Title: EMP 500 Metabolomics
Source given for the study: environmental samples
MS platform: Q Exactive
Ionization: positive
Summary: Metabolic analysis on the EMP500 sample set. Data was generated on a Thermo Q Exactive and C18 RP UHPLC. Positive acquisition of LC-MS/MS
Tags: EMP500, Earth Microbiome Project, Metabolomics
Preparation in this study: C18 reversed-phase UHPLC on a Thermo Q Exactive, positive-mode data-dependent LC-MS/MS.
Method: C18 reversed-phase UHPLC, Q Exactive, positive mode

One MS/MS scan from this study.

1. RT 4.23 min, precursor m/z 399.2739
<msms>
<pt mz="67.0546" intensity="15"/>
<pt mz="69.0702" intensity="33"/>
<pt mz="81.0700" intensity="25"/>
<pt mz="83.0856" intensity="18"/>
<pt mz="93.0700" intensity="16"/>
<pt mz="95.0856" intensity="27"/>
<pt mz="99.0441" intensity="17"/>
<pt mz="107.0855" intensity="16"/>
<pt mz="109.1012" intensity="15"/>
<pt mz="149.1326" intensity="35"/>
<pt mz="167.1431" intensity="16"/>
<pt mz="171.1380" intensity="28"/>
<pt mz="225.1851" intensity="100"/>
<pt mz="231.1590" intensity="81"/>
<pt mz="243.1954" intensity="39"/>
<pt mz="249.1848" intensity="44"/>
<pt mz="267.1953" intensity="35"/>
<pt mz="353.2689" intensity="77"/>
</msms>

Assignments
1 (399.2739): Ion C22H39O6+, likely [M+H]+ of C22H38O6; structure open.
Annotated peaks: 353.2689 = C21H37O4+ loss of CH2O2 | 267.1953 = C16H27O3+ | 249.1848 = C16H25O2+ | 243.1954 = C14H27O3+ | 231.1590 = C12H23O4+ | 225.1851 = C14H25O2+ | 171.1380 = C10H19O2+ | 167.1431 = C11H19O+ | 149.1326 = C11H17+ | 109.1012 = C8H13+ | 107.0855 = C8H11+ | 99.0441 = C5H7O2+ | 95.0856 = C7H11+ | 93.0700 = C7H9+ | 83.0856 = C6H11+ | 81.0700 = C6H9+ | 69.0702 = C5H9+ | 67.0546 = C5H7+
